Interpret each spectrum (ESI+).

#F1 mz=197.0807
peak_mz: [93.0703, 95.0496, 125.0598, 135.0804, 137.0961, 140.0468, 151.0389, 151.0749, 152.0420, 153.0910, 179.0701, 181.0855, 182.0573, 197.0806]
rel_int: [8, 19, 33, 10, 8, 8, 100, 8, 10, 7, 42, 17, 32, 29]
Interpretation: Composition C10H13O4+; not identified further. Likely class: Organooxygen compounds. RT = 114 s

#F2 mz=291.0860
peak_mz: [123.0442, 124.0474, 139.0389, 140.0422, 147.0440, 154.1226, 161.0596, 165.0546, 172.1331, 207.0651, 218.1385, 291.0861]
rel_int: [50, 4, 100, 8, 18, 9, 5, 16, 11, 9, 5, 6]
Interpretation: Fragment formulas: 139.0389 C7H7O3+, 123.0442 C7H7O2+. epicatechin, C15H14O6, [M+H]+, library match (level 2). SMILES Oc1cc(O)c2c(c1)OC(c1ccc(O)c(O)c1)C(O)C2 The spectrum does not separate it from 3`,4,4`,5,7-Pentahydroxyflavan (Oc1cc(O)c2c(c1)OC(c1ccc(O)c(O)c1)CC2O). Class: Phenylpropanoids and polyketides > Flavonoids. RT = 108 s

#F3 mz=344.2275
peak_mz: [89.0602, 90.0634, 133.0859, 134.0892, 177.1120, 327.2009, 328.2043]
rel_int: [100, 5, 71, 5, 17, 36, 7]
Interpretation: Main product ions: 327.2009 C14H31O8+, 89.0602 C4H9O2+. Best structure, with high confidence: heptaethylene glycol, OCCOCCOCCOCCOCCOCCOCCO (C14H30O8, [M+NH4]+). Likely class: Organooxygen compounds. RT = 111 s.
Chance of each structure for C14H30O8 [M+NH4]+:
  heptaethylene glycol, OCCOCCOCCOCCOCCOCCOCCO (0.96)
  not listed (0.04)

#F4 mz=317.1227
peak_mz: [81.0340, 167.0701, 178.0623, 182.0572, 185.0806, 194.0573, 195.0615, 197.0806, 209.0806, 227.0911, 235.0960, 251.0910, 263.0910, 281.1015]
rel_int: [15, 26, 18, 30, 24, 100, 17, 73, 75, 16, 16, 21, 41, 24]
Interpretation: Likely formula C14H20O8 ([M+H]+, ion C14H21O8+). RT = 111 s

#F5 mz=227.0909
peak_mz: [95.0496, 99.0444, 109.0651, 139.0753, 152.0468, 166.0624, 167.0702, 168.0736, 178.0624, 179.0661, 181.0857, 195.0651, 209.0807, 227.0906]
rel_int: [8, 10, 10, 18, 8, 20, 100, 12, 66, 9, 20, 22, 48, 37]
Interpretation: Composition C11H15O5+; not identified further. RT = 112 s

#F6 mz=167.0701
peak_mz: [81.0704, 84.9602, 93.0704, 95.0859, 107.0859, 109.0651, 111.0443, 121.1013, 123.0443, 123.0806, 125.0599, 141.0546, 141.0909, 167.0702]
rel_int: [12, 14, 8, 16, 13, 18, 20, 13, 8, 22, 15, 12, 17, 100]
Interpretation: Main product ions: 123.0806 C8H11O+, 111.0443 C6H7O2+, 109.0651 C7H9O+, 95.0859 C7H11+. Composition C9H11O3+; not identified further. RT = 109 s

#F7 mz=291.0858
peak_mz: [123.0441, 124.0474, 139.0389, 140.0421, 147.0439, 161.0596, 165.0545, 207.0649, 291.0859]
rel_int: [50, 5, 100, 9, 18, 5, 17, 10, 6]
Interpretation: Fragments: 139.0389 C7H7O3+, 123.0441 C7H7O2+. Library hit: epicatechin; C15H14O6; [M+H]+; Oc1cc(O)c2c(c1)OC(c1ccc(O)c(O)c1)C(O)C2. Alternative with the same formula: 3`,4,4`,5,7-Pentahydroxyflavan (Oc1cc(O)c2c(c1)OC(c1ccc(O)c(O)c1)CC2O). Compound class: Flavonoids. RT = 97 s

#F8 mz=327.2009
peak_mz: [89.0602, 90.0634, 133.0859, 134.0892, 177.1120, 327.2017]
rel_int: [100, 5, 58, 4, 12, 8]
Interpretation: Assigned ions: 177.1120 C8H17O4+, 89.0602 C4H9O2+. Composition C14H31O8+; not identified further. Likely class: Organooxygen compounds. RT = 108 s

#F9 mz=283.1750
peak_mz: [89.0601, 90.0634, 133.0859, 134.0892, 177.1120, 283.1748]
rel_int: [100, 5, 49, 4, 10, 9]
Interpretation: Fragment formulas: 177.1120 C8H17O4+, 89.0601 C4H9O2+. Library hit: Hexaethylene glycol; C12H26O7; [M+H]+; OCCOCCOCCOCCOCCOCCO. Belongs to Organooxygen compounds. RT = 93 s

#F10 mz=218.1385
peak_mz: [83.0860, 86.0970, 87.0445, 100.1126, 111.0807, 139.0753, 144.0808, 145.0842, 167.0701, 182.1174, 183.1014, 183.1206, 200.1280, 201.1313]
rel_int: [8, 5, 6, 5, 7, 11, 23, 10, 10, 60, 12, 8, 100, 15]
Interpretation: Composition C10H20NO4+; not identified further. RT = 104 s

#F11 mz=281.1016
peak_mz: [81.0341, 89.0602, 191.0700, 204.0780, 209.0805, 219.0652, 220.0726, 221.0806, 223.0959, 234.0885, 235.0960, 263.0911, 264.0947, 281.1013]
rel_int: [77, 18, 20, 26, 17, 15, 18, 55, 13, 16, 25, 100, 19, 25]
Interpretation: Fragments: 263.0911 C14H15O5+, 221.0806 C12H13O4+, 81.0341 C5H5O+. Composition C14H17O6+; not identified further. RT = 110 s

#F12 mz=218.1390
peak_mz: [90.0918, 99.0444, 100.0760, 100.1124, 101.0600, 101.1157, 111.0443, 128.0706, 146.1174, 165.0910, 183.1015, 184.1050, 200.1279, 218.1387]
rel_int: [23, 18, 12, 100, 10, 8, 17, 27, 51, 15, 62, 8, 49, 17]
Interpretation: Fragment formulas: 200.1279 C10H18NO3+, 183.1015 C10H15O3+, 111.0443 C6H7O2+, 99.0444 C5H7O2+. Composition C10H20NO4+; not identified further. RT = 92 s

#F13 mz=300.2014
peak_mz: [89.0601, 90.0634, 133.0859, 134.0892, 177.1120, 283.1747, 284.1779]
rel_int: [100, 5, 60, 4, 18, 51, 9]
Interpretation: Best structure, with high confidence: Hexaethylene glycol, OCCOCCOCCOCCOCCOCCO (C12H26O7, [M+NH4]+). Likely class: Organooxygen compounds. RT = 97 s.
Chance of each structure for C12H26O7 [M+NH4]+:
  Hexaethylene glycol, OCCOCCOCCOCCOCCOCCO (0.94)
  not listed (0.06)

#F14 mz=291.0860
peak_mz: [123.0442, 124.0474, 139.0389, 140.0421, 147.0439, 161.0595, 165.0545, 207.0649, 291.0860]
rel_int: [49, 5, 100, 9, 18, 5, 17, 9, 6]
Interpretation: [M+H]+, C15H14O6, c12cc(O)cc(O)c1CC(O)C(c1ccc(O)c(O)c1)O2, epicatechin [level 2] Could also be 3`,4,4`,5,7-Pentahydroxyflavan (Oc1cc(O)c2c(c1)OC(c1ccc(O)c(O)c1)CC2O). Belongs to Flavonoids. RT = 102 s

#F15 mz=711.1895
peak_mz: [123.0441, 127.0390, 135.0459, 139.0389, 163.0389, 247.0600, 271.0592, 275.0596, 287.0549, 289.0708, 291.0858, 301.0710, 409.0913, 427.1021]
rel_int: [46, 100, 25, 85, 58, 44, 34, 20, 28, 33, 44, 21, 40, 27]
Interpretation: Assigned ions: 291.0858 C15H15O6+, 247.0600 C13H11O5+, 163.0389 C9H7O3+, 139.0389 C7H7O3+, 127.0390 C6H7O3+, 123.0441 C7H7O2+. Likely formula C35H34O16 ([M+H]+, ion C35H35O16+). Likely class: Flavonoids. RT = 93 s.
Chance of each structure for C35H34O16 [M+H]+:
  Oc1cc(O)c2c(c1)OC(c1ccc(O)c(O)c1)C(OC1OCC(O)C(O)C1O)C2c1c(O)cc(O)c2c1OC(c1ccc(O)c(O)c1)C(O)C2 (in silico) (0.16)
  Oc1cc(O)c2c(c1)OC(c1ccc(O)c(O)c1)C(O)C2c1c(OC2OCC(O)C(O)C2O)cc(O)c2c1OC(c1ccc(O)c(O)c1)C(O)C2 (0.06)
  not listed (0.78)

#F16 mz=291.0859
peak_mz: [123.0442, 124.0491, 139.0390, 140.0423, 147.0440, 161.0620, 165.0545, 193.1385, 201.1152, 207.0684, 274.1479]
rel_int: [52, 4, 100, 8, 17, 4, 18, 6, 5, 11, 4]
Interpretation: [M+H]+, C15H14O6, Oc1cc(O)c2c(c1)OC(c1ccc(O)c(O)c1)C(O)C2, epicatechin [level 2] Alternative with the same formula: 3`,4,4`,5,7-Pentahydroxyflavan (Oc1cc(O)c2c(c1)OC(c1ccc(O)c(O)c1)CC2O). (Flavonoids). RT = 114 s

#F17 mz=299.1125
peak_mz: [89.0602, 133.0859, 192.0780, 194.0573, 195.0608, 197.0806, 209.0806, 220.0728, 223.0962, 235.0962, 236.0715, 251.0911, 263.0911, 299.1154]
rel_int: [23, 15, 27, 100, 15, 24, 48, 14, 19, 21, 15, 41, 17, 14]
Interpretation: Main product ions: 251.0911 C13H15O5+, 209.0806 C11H13O4+. Likely formula C14H18O7 ([M+H]+, ion C14H19O7+). RT = 111 s

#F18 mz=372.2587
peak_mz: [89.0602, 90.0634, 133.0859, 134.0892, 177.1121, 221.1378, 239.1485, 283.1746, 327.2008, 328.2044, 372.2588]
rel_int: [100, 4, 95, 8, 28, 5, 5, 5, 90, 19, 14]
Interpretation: Fragment formulas: 327.2008 C14H31O8+, 177.1121 C8H17O4+, 89.0602 C4H9O2+. Likely formula C16H34O8 ([M+NH4]+, ion C16H38NO8+). Likely class: Organooxygen compounds. RT = 110 s.
Chance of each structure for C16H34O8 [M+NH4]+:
  CCOCCOCCOCCOCCOCCOCCOCCO (0.20)
  not listed (0.80)

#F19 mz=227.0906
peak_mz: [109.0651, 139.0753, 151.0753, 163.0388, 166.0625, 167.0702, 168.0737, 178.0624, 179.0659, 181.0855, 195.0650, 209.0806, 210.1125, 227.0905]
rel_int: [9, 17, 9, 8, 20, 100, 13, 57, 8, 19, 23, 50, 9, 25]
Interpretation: Composition C11H15O5+; not identified further. RT = 107 s

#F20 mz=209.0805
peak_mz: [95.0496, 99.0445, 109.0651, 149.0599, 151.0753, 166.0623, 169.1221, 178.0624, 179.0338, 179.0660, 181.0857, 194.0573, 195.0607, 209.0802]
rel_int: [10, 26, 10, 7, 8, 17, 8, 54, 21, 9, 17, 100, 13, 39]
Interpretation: Composition C11H13O4+; not identified further. RT = 107 s

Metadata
Source given for the study: environmental samples
Instrument: Q Exactive
Material: surface swab
Setting: roommates apartment
Extract: 50% ethanol swab
Title: MS Human Habitat Group 4
Accession: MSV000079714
